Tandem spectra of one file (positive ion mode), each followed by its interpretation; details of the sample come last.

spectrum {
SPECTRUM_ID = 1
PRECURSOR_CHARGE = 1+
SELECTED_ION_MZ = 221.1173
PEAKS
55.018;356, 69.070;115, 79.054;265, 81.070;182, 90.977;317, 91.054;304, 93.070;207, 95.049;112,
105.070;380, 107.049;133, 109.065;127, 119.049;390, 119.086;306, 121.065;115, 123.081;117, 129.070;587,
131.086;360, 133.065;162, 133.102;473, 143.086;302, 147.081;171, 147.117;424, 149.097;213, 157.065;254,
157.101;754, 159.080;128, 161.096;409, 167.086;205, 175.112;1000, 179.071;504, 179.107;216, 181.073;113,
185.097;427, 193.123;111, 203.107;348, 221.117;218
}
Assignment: The ion is C13H17O3+. Estimated probability 1.00. Observed at 3.8 min.
Annotated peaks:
  221.117 = precursor
  203.107 = C13H15O2+ (loss of H2O)
  193.123 = C12H17O2+ (loss of CO)
  185.097 = C13H13O+ (loss of 2 H2O)
  179.107 = C11H15O2+ (loss of C2H2O)
  179.071 = C10H11O3+ (loss of C3H6)
  175.112 = C12H15O+ (loss of CH2O2)
  167.086 = C13H11+ (loss of 3 H2O)
  161.096 = C11H13O+ (loss of C2H4O2)
  159.080 = C11H11O+ (loss of C2H6O2)
  157.101 = C12H13+ (loss of CH2O2 + H2O)
  157.065 = C11H9O+ (loss of C2H8O2)
  149.097 = C10H13O+ (loss of C3H4O2)
  147.117 = C11H15+ (loss of C2H2O3)
  147.081 = C10H11O+ (loss of C3H6O2)
  143.086 = C11H11+ (loss of C2H6O3)
  133.102 = C10H13+ (loss of C3H4O3)
  133.065 = C9H9O+ (loss of C4H8O2)
  131.086 = C10H11+ (loss of C3H6O3)
  129.070 = C10H9+ (loss of C3H8O3)
  123.081 = C8H11O+ (loss of C5H6O2)
  121.065 = C8H9O+ (loss of C5H8O2)
  119.086 = C9H11+ (loss of C4H6O3)
  119.049 = C8H7O+ (loss of C5H10O2)
  109.065 = C7H9O+ (loss of C6H8O2)
  107.049 = C7H7O+ (loss of C6H10O2)
  105.070 = C8H9+ (loss of C5H8O3)
  95.049 = C6H7O+ (loss of C7H10O2)
  93.070 = C7H9+ (loss of C6H8O3)
  91.054 = C7H7+ (loss of C6H10O3)
  81.070 = C6H9+ (loss of C7H8O3)
  79.054 = C6H7+ (loss of C7H10O3)
  69.070 = C5H9+ (loss of C8H8O3)
  55.018 = C3H3O+ (loss of C10H14O2)

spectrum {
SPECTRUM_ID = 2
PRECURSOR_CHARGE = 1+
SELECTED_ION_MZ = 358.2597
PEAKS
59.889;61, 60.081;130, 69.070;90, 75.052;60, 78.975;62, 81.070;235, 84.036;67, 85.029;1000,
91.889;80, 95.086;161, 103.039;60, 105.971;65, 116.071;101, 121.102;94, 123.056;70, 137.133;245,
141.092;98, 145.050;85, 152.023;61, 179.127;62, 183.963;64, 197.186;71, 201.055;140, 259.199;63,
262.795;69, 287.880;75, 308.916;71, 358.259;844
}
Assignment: Fragments are those of a acylcarnitine. Mass fits CAR 12:1;O, C19H35NO5, as [M+H]+. Observed at 3.8 min.
Annotated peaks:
  358.259 = precursor
  179.127 = C8H19O4+ (loss of C11H17NO)
  145.050 = C6H9O4+
  141.092 = C8H13O2+
  137.133 = C10H17+
  121.102 = C9H13+
  116.071 = C5H10NO2+
  103.039 = C4H7O3+
  95.086 = C7H11+
  85.029 = C4H5O2+
  81.070 = C6H9+
  69.070 = C5H9+
  60.081 = C3H10N+

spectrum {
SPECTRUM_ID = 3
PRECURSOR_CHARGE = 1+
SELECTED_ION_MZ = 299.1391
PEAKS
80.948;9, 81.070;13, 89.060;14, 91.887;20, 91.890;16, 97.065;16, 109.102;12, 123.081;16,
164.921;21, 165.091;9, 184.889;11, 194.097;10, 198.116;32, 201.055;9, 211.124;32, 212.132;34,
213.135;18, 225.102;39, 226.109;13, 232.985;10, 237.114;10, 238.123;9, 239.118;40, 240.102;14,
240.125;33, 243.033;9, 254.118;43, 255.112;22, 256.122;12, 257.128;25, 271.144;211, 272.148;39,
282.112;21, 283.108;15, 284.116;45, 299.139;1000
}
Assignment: Best ion formula, uncertain: C17H19N2O3+. Estimated probability 0.75. Observed at 3.8 min.
Annotated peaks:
  299.139 = precursor
  284.116 = C16H16N2O3+•
  283.108 = C16H15N2O3+ (loss of CH4)
  282.112 = C17H16NO3+ (loss of NH3)
  271.144 = C16H19N2O2+ (loss of CO)
  257.128 = C15H17N2O2+ (loss of C2H2O)
  254.118 = C16H16NO2+ (loss of CH3NO)
  240.125 = C15H16N2O+•
  240.102 = C15H14NO2+ (loss of C2H5NO)
  239.118 = C15H15N2O+ (loss of C2H4O2)
  238.123 = C16H16NO+ (loss of CH3NO2)
  225.102 = C14H13N2O+ (loss of C3H6O2)
  212.132 = C14H16N2+•
  211.124 = C14H15N2+ (loss of C3H4O3)
  201.055 = C12H9O3+ (loss of C5H10N2)
  198.116 = C13H14N2+•
  194.097 = C14H12N+ (loss of C3H7NO3)
  165.091 = C10H13O2+ (loss of C7H6N2O)
  123.081 = C8H11O+ (loss of C9H8N2O2)
  109.102 = C8H13+ (loss of C9H6N2O3)
  97.065 = C6H9O+
  81.070 = C6H9+

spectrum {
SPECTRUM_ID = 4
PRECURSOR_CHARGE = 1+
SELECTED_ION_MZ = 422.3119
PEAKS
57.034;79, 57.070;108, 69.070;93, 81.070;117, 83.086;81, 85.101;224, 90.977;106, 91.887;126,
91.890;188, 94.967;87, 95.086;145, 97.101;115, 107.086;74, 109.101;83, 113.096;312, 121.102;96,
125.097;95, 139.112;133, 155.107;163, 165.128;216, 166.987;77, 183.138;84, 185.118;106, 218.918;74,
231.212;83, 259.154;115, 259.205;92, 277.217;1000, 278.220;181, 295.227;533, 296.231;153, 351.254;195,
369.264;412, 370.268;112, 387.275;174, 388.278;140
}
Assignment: C21H44NO7+; most likely C21H40O7 as [M+NH4]+. No structure assigned. Class: Fatty Acyls. Estimated probability 0.93. Observed at 3.9 min.
Annotated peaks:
  387.275 = C21H39O6+ (loss of H2O + NH3)
  369.264 = C21H37O5+ (loss of 2 H2O + NH3)
  351.254 = C21H35O4+ (loss of H9NO3)
  295.227 = C18H31O3+ (loss of C3H13NO4)
  277.217 = C18H29O2+ (loss of C3H15NO5)
  231.212 = C17H27+ (loss of C4H17NO7)
  185.118 = C10H17O3+
  183.138 = C11H19O2+
  165.128 = C11H17O+
  155.107 = C9H15O2+
  139.112 = C9H15O+
  125.097 = C8H13O+
  121.102 = C9H13+
  113.096 = C7H13O+
  109.101 = C8H13+
  107.086 = C8H11+
  97.101 = C7H13+
  95.086 = C7H11+
  85.101 = C6H13+
  83.086 = C6H11+
  81.070 = C6H9+
  69.070 = C5H9+
  57.070 = C4H9+
  57.034 = C3H5O+

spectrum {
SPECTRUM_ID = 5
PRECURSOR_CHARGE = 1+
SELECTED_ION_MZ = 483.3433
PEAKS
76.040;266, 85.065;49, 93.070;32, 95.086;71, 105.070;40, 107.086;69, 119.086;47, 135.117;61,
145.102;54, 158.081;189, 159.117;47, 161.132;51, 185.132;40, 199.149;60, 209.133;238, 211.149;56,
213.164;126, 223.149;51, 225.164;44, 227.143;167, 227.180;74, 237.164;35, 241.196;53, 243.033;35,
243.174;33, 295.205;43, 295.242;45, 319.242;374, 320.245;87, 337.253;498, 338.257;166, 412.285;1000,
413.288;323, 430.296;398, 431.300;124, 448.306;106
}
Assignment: Level 3: C26H43NO6 | [M+NH4]+ | glycocholic acid or isomer | CC(CCC(=O)NCC(=O)O)C1CCC2C3C(O)CC4CC(O)CCC4(C)C3CC(O)C12C. Belongs to Steroids and steroid derivatives. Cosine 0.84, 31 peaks. Observed at 3.9 min.
Annotated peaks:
  430.296 = C26H40NO4+ (loss of 2 H2O + NH3)
  412.285 = C26H38NO3+ (loss of H9NO3)
  337.253 = C24H33O+ (loss of C2H14N2O5)
  319.242 = C24H31+ (loss of C2H16N2O6)
  243.174 = C17H23O+
  241.196 = C18H25+
  237.164 = C18H21+
  227.180 = C17H23+
  227.143 = C16H19O+
  225.164 = C17H21+
  223.149 = C17H19+
  213.164 = C16H21+
  211.149 = C16H19+
  209.133 = C16H17+
  199.149 = C15H19+
  185.132 = C14H17+
  161.132 = C12H17+
  159.117 = C12H15+
  158.081 = C7H12NO3+
  145.102 = C11H13+
  107.086 = C8H11+
  95.086 = C7H11+
  85.065 = C5H9O+
  76.040 = C2H6NO2+

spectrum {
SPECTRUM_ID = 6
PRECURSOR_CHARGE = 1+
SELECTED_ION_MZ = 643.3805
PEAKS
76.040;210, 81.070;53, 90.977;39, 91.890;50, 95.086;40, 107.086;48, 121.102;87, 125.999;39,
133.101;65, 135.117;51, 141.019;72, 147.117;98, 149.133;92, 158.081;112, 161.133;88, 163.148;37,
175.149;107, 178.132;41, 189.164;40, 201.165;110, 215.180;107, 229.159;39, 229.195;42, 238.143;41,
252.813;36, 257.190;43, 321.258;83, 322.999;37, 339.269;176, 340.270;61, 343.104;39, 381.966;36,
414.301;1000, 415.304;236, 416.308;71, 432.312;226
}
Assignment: C32H55N2O11+; most likely C32H51NO11 as [M+NH4]+. No structure assigned. Class: Steroids and steroid derivatives. Estimated probability 0.91. Observed at 4.1 min.
Annotated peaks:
  432.312 = C26H42NO4+
  414.301 = C26H40NO3+
  339.269 = C24H35O+
  321.258 = C24H33+
  257.190 = C18H25O+
  229.195 = C17H25+
  215.180 = C16H23+
  201.165 = C15H21+
  189.164 = C14H21+
  175.149 = C13H19+
  161.133 = C12H17+
  158.081 = C7H12NO3+
  149.133 = C11H17+
  147.117 = C11H15+
  141.019 = C6H5O4+
  135.117 = C10H15+
  133.101 = C10H13+
  121.102 = C9H13+
  107.086 = C8H11+
  95.086 = C7H11+
  81.070 = C6H9+
  76.040 = C2H6NO2+
Candidates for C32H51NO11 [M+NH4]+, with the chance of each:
  0.30 Glycochenodeoxycholic acid 3-glucuronide, CC(CCC(=O)NCC(=O)O)C1CCC2C3C(O)CC4CC(OC5OC(C(=O)O)C(O)C(O)C5O)CCC4(C)C3CCC12C
  0.70 something else

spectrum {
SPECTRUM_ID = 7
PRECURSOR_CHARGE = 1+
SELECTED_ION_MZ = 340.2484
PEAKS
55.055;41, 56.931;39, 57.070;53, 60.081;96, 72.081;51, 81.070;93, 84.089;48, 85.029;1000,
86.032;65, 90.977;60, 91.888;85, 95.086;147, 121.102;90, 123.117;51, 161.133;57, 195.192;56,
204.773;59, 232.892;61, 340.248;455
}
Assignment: The ion is C19H34NO4+. Class: Fatty Acyls. Estimated probability 1.00. Observed at 4.1 min.
Annotated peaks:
  340.248 = precursor
  161.133 = C12H17+ (loss of C7H17NO4)
  123.117 = C9H15+
  121.102 = C9H13+
  95.086 = C7H11+
  85.029 = C4H5O2+
  81.070 = C6H9+
  72.081 = C4H10N+
  60.081 = C3H10N+
  57.070 = C4H9+
  55.055 = C4H7+

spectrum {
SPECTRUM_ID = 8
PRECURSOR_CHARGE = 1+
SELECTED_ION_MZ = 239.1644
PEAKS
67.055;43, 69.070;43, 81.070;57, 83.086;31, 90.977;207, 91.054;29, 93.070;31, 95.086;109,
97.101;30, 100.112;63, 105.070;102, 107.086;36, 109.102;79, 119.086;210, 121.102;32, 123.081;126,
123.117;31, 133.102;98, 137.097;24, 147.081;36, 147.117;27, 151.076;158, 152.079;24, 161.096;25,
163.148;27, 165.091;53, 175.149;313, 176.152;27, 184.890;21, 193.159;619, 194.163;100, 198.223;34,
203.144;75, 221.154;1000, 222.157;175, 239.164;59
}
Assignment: [M+H]+ of C14H22O3. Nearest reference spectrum 3,4-Dimethyl-5-pentyl-2-furanpropanoic acid, CCCCCc1oc(CCC(=O)O)c(C)c1C; the fit is partial, so an isomer is as likely. Belongs to Lipids and lipid-like molecules / Fatty Acyls. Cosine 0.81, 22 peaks. Observed at 4.2 min.
Annotated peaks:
  239.164 = precursor
  221.154 = C14H21O2+ (loss of H2O)
  203.144 = C14H19O+ (loss of 2 H2O)
  193.159 = C13H21O+ (loss of CH2O2)
  175.149 = C13H19+ (loss of CH2O2 + H2O)
  165.091 = C10H13O2+ (loss of C4H10O)
  151.076 = C9H11O2+ (loss of C5H12O)
  147.117 = C11H15+ (loss of C3H8O3)
  137.097 = C9H13O+ (loss of C5H10O2)
  133.102 = C10H13+ (loss of C4H10O3)
  123.117 = C9H15+ (loss of C5H8O3)
  123.081 = C8H11O+ (loss of C6H12O2)
  119.086 = C9H11+ (loss of C5H12O3)
  109.102 = C8H13+ (loss of C6H10O3)
  107.086 = C8H11+ (loss of C6H12O3)
  105.070 = C8H9+ (loss of C6H14O3)
  95.086 = C7H11+ (loss of C7H12O3)
  93.070 = C7H9+ (loss of C7H14O3)
  91.054 = C7H7+ (loss of C7H16O3)
  81.070 = C6H9+ (loss of C8H14O3)
  69.070 = C5H9+ (loss of C9H14O3)
  67.055 = C5H7+ (loss of C9H16O3)

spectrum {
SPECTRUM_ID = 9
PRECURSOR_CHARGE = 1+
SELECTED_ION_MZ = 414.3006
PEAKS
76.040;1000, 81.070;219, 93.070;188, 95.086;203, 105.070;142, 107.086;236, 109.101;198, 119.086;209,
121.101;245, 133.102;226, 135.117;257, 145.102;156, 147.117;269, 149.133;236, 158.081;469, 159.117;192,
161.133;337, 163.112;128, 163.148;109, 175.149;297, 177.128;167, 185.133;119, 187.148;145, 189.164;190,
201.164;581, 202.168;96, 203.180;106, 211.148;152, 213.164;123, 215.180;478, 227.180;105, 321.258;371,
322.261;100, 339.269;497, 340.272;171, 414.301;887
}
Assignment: The ion is C26H40NO3+. Class: Steroids and steroid derivatives. Possibly formed in the source. Estimated probability 1.00. Observed at 4.4 min.
Annotated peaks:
  414.301 = precursor
  339.269 = C24H35O+ (loss of C2H5NO2)
  321.258 = C24H33+ (loss of C2H7NO3)
  227.180 = C17H23+ (loss of C9H17NO3)
  215.180 = C16H23+ (loss of C10H17NO3)
  213.164 = C16H21+
  211.148 = C16H19+
  203.180 = C15H23+
  201.164 = C15H21+
  189.164 = C14H21+
  187.148 = C14H19+
  185.133 = C14H17+
  177.128 = C12H17O+
  175.149 = C13H19+
  163.148 = C12H19+
  163.112 = C11H15O+
  161.133 = C12H17+
  159.117 = C12H15+
  158.081 = C7H12NO3+
  149.133 = C11H17+
  147.117 = C11H15+
  145.102 = C11H13+
  135.117 = C10H15+
  133.102 = C10H13+
  121.101 = C9H13+
  119.086 = C9H11+
  109.101 = C8H13+
  107.086 = C8H11+
  105.070 = C8H9+
  95.086 = C7H11+
  93.070 = C7H9+
  81.070 = C6H9+
  76.040 = C2H6NO2+

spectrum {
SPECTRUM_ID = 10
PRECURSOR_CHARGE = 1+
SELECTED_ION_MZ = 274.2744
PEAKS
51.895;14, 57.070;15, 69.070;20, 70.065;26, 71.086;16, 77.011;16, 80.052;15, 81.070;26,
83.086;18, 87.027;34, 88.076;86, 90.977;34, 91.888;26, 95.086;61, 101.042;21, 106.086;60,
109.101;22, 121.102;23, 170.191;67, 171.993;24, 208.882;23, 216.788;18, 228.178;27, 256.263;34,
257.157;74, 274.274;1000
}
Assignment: The ion is C16H36NO2+. Estimated probability 0.96. Observed at 4.4 min.
Annotated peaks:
  274.274 = precursor
  256.263 = C16H34NO+ (loss of H2O)
  170.191 = C11H24N+ (loss of C5H12O2)
  121.102 = C9H13+ (loss of C7H23NO2)
  109.101 = C8H13+ (loss of C8H23NO2)
  106.086 = C4H12NO2+ (loss of C12H24)
  95.086 = C7H11+ (loss of C9H25NO2)
  88.076 = C4H10NO+ (loss of C12H26O)
  83.086 = C6H11+ (loss of C10H25NO2)
  81.070 = C6H9+ (loss of C10H27NO2)
  71.086 = C5H11+
  70.065 = C4H8N+
  69.070 = C5H9+
  57.070 = C4H9+
Candidates, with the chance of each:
  0.30 Palmitic acid, CCCCCCCCCCCCCCCC(=O)O as [M+NH4]+
  0.07 Methyl pentadecanoate, CCCCCCCCCCCCCCC(=O)OC as [M+NH4]+
  0.04 Lauryldiethanolamine, CCCCCCCCCCCCN(CCO)CCO as [M+H]+
  0.59 something else

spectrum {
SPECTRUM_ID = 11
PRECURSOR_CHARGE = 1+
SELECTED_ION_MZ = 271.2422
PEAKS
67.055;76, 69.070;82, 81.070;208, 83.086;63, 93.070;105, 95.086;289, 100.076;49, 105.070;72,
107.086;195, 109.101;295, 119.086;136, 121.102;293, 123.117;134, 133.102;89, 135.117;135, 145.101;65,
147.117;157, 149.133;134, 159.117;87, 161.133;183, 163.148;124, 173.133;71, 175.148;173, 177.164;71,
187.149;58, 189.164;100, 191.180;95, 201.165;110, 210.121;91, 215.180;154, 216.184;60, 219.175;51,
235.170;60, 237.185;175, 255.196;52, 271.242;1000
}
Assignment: The ion is C20H31+. Estimated probability 1.00. Observed at 4.5 min.
Annotated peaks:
  271.242 = precursor
  215.180 = C16H23+ (loss of C4H8)
  201.165 = C15H21+ (loss of C5H10)
  191.180 = C14H23+ (loss of C6H8)
  189.164 = C14H21+ (loss of C6H10)
  187.149 = C14H19+ (loss of C6H12)
  177.164 = C13H21+ (loss of C7H10)
  175.148 = C13H19+ (loss of C7H12)
  173.133 = C13H17+ (loss of C7H14)
  163.148 = C12H19+ (loss of C8H12)
  161.133 = C12H17+ (loss of C8H14)
  159.117 = C12H15+ (loss of C8H16)
  149.133 = C11H17+ (loss of C9H14)
  147.117 = C11H15+ (loss of C9H16)
  145.101 = C11H13+ (loss of C9H18)
  135.117 = C10H15+ (loss of C10H16)
  133.102 = C10H13+ (loss of C10H18)
  123.117 = C9H15+ (loss of C11H16)
  121.102 = C9H13+ (loss of C11H18)
  119.086 = C9H11+ (loss of C11H20)
  109.101 = C8H13+ (loss of C12H18)
  107.086 = C8H11+ (loss of C12H20)
  105.070 = C8H9+ (loss of C12H22)
  95.086 = C7H11+ (loss of C13H20)
  93.070 = C7H9+ (loss of C13H22)
  83.086 = C6H11+ (loss of C14H20)
  81.070 = C6H9+ (loss of C14H22)
  69.070 = C5H9+
  67.055 = C5H7+

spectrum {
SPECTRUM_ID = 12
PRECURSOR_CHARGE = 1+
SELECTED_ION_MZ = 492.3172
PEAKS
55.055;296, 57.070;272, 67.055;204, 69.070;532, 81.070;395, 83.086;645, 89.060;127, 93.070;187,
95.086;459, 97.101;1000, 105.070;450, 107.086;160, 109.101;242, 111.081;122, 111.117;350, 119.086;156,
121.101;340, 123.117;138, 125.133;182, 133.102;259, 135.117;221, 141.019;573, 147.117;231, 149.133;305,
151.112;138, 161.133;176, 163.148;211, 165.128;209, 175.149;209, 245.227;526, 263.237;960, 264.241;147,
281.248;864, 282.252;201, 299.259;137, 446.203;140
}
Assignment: C24H46NO9+; most likely C24H42O9 as [M+NH4]+. No structure assigned. Class: Fatty Acyls. Estimated probability 0.94. Observed at 4.7 min.
Annotated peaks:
  299.259 = C18H35O3+ (loss of C6H11NO6)
  281.248 = C18H33O2+
  263.237 = C18H31O+
  245.227 = C18H29+
  175.149 = C13H19+
  165.128 = C11H17O+
  163.148 = C12H19+
  161.133 = C12H17+
  151.112 = C10H15O+
  149.133 = C11H17+
  147.117 = C11H15+
  141.019 = C6H5O4+
  135.117 = C10H15+
  133.102 = C10H13+
  125.133 = C9H17+
  123.117 = C9H15+
  121.101 = C9H13+
  119.086 = C9H11+
  111.117 = C8H15+
  111.081 = C7H11O+
  109.101 = C8H13+
  107.086 = C8H11+
  105.070 = C8H9+
  97.101 = C7H13+
  95.086 = C7H11+
  93.070 = C7H9+
  89.060 = C4H9O2+
  83.086 = C6H11+
  81.070 = C6H9+
  69.070 = C5H9+
  67.055 = C5H7+
  57.070 = C4H9+
  55.055 = C4H7+
Candidates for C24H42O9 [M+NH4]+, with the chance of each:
  0.08 CCCCCCC(CC=CCCCCCCCC(=O)O)OC1OC(C(=O)O)C(O)C(O)C1O (in silico)
  0.03 CCCCCCCCC=CC(CCCCCCC(=O)O)OC1OC(C(=O)O)C(O)C(O)C1O (in silico)
  0.89 something else

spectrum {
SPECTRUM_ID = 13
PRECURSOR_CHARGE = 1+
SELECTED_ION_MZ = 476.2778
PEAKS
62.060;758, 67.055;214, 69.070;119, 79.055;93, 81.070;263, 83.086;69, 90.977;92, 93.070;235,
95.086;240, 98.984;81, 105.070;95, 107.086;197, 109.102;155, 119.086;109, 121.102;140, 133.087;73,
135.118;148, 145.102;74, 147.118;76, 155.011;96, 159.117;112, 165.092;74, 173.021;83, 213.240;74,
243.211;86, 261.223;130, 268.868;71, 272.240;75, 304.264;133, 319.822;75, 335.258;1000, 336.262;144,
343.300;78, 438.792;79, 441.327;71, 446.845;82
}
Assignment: Fragments are those of a lysophosphatidylethanolamine. Mass fits LPE 18:3, C23H42NO7P, as [M+H]+. Observed at 4.8 min.
Annotated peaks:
  335.258 = C21H35O3+ (loss of C2H8NO4P)
  304.264 = C20H34NO+ (loss of C3H9O6P)
  243.211 = C18H27+
  173.021 = C3H10O6P+
  165.092 = C10H13O2+
  159.117 = C12H15+
  155.011 = C3H8O5P+
  147.118 = C11H15+
  145.102 = C11H13+
  135.118 = C10H15+
  133.087 = C6H13O3+
  121.102 = C9H13+
  119.086 = C9H11+
  109.102 = C8H13+
  107.086 = C8H11+
  105.070 = C8H9+
  98.984 = H4O4P+
  95.086 = C7H11+
  93.070 = C7H9+
  83.086 = C6H11+
  81.070 = C6H9+
  79.055 = C6H7+
  69.070 = C5H9+
  67.055 = C5H7+
  62.060 = C2H8NO+

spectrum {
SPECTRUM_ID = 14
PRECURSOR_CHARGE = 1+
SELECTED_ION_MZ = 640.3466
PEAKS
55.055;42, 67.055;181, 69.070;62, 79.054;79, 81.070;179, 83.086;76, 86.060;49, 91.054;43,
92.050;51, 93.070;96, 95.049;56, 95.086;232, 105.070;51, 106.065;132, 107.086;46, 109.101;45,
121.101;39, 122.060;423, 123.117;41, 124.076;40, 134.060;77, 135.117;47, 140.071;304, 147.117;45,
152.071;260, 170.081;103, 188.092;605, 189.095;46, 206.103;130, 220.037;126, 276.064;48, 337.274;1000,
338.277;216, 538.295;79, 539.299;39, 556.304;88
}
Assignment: C29H55NO12P+; most likely C29H54NO12P as [M+H]+. No structure assigned. Estimated probability 0.90. Observed at 4.9 min.
Annotated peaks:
  556.304 = C28H47NO8P+ (loss of CH8O4)
  538.295 = C28H45NO7P+ (loss of CH10O5)
  337.274 = C21H37O3+
  276.064 = C10H15NO6P+
  220.037 = C7H11NO5P+
  206.103 = C8H16NO5+
  188.092 = C8H14NO4+
  170.081 = C8H12NO3+
  152.071 = C8H10NO2+
  147.117 = C11H15+
  140.071 = C7H10NO2+
  135.117 = C10H15+
  134.060 = C8H8NO+
  124.076 = C7H10NO+
  123.117 = C9H15+
  122.060 = C7H8NO+
  109.101 = C8H13+
  107.086 = C8H11+
  106.065 = C7H8N+
  105.070 = C8H9+
  95.086 = C7H11+
  95.049 = C6H7O+
  93.070 = C7H9+
  92.050 = C6H6N+
  91.054 = C7H7+
  86.060 = C4H8NO+
  83.086 = C6H11+
  81.070 = C6H9+
  79.054 = C6H7+
  69.070 = C5H9+
  67.055 = C5H7+
  55.055 = C4H7+
Candidates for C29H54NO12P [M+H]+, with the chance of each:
  0.39 CCCCCC=CCC=CCCCCCCCC(=O)OCC(O)COP(=O)(O)OCCNCC1(O)OCC(O)C(O)C1O
  0.27 CCCCCC=CCC=CCCCCCCCC(=O)OC(CO)COP(=O)(O)OCCNCC1(O)OCC(O)C(O)C1O
  0.06 Hexosyl LPE 18:2, CCCCCC=CCC=CCCCCCCCC(=O)OC(CO)COP(=O)(O)OCCNC1OC(CO)C(O)C(O)C1O
  0.28 something else

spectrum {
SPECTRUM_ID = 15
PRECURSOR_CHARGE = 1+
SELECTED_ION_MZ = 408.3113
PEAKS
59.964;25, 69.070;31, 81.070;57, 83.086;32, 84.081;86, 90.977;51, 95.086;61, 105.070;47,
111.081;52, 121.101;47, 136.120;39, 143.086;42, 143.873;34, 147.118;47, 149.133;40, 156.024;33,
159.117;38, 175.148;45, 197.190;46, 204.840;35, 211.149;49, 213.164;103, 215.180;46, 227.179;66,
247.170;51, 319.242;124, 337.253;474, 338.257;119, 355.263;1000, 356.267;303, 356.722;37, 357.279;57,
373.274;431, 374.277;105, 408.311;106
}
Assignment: The ion is C24H42NO4+. Class: Steroids and steroid derivatives. Estimated probability 1.00. Observed at 5.0 min.
Annotated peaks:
  408.311 = precursor
  373.274 = C24H37O3+ (loss of H2O + NH3)
  355.263 = C24H35O2+ (loss of 2 H2O + NH3)
  337.253 = C24H33O+ (loss of H9NO3)
  319.242 = C24H31+ (loss of H11NO4)
  247.170 = C16H23O2+ (loss of C8H19NO2)
  215.180 = C16H23+ (loss of C8H19NO4)
  213.164 = C16H21+ (loss of C8H21NO4)
  211.149 = C16H19+ (loss of C8H23NO4)
  197.190 = C13H25O+
  175.148 = C13H19+
  147.118 = C11H15+
  143.086 = C11H11+
  121.101 = C9H13+
  111.081 = C7H11O+
  105.070 = C8H9+
  95.086 = C7H11+
  81.070 = C6H9+

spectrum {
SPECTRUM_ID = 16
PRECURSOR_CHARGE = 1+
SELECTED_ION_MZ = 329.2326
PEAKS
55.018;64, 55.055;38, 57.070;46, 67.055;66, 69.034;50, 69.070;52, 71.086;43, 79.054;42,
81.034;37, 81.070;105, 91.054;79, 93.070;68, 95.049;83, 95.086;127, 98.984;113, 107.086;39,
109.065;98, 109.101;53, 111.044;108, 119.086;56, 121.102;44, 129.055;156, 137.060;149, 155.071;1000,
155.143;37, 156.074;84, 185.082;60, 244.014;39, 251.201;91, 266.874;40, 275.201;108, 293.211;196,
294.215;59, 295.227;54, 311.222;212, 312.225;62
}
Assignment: The ion is C18H33O5+. Estimated probability 0.93. Observed at 5.1 min.
Annotated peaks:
  311.222 = C18H31O4+ (loss of H2O)
  293.211 = C18H29O3+ (loss of 2 H2O)
  275.201 = C18H27O2+ (loss of 3 H2O)
  251.201 = C16H27O2+ (loss of C2H6O3)
  185.082 = C9H13O4+ (loss of C9H20O)
  155.071 = C8H11O3+ (loss of C10H22O2)
  137.060 = C8H9O2+ (loss of C10H24O3)
  129.055 = C6H9O3+
  121.102 = C9H13+
  119.086 = C9H11+
  111.044 = C6H7O2+
  109.101 = C8H13+
  109.065 = C7H9O+
  95.086 = C7H11+
  95.049 = C6H7O+
  93.070 = C7H9+
  91.054 = C7H7+
  81.070 = C6H9+
  79.054 = C6H7+
  71.086 = C5H11+
  69.070 = C5H9+
  69.034 = C4H5O+
  67.055 = C5H7+
  57.070 = C4H9+
  55.018 = C3H3O+

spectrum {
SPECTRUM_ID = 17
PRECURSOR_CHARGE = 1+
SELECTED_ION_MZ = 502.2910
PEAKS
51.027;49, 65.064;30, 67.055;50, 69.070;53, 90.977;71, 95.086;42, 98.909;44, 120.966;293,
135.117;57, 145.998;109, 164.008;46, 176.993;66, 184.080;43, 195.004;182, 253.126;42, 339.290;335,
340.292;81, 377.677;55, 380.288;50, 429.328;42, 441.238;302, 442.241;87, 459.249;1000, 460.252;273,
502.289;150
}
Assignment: C23H46NNaO7P+; most likely C23H46NO7P as [M+Na]+. No structure assigned. Class: Glycerophospholipids. Estimated probability 0.97. Observed at 5.3 min.
Annotated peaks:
  502.289 = precursor
  459.249 = C21H41NaO7P+ (loss of C2H5N)
  441.238 = C21H39NaO6P+ (loss of C2H7NO)
  339.290 = C21H39O3+ (loss of C2H7NNaO4P)
  195.004 = C3H9NaO6P+
  176.993 = C3H7NaO5P+
  164.008 = C2H8NNaO4P+
  145.998 = C2H6NNaO3P+
  135.117 = C10H15+
  95.086 = C7H11+
  69.070 = C5H9+
  67.055 = C5H7+

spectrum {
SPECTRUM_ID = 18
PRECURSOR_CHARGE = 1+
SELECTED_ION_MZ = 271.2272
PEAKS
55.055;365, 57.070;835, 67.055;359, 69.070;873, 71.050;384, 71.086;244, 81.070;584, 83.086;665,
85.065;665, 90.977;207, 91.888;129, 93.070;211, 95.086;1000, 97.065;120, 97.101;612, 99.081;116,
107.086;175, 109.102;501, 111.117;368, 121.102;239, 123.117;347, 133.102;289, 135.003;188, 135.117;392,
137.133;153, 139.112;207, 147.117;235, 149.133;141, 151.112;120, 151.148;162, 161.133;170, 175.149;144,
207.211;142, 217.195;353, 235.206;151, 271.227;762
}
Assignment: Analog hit: FA 14:1 | [M+H]+ | delta +44.0262 | +C2H4O. Likely C16H30O3, observed as [M+H]+. The formula is firmer than the structure. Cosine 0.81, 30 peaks. Observed at 5.4 min.
Annotated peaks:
  271.227 = precursor
  235.206 = C16H27O+ (loss of 2 H2O)
  149.133 = C11H17+ (loss of C5H14O3)
  139.112 = C9H15O+ (loss of C7H16O2)
  137.133 = C10H17+ (loss of C6H14O3)
  135.117 = C10H15+ (loss of C6H16O3)
  123.117 = C9H15+ (loss of C7H16O3)
  121.102 = C9H13+ (loss of C7H18O3)
  111.117 = C8H15+ (loss of C8H16O3)
  109.102 = C8H13+ (loss of C8H18O3)
  107.086 = C8H11+ (loss of C8H20O3)
  99.081 = C6H11O+ (loss of C10H20O2)
  97.101 = C7H13+ (loss of C9H18O3)
  97.065 = C6H9O+ (loss of C10H22O2)
  95.086 = C7H11+ (loss of C9H20O3)
  93.070 = C7H9+ (loss of C9H22O3)
  85.065 = C5H9O+ (loss of C11H22O2)
  83.086 = C6H11+ (loss of C10H20O3)
  81.070 = C6H9+ (loss of C10H22O3)
  71.086 = C5H11+
  71.050 = C4H7O+
  69.070 = C5H9+
  67.055 = C5H7+
  57.070 = C4H9+
  55.055 = C4H7+

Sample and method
Organism: Homo sapiens
Instrument: Q Exactive
Study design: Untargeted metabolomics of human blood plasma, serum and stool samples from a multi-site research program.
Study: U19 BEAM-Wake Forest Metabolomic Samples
Tags: Serum, Plasma, Fecal
Repository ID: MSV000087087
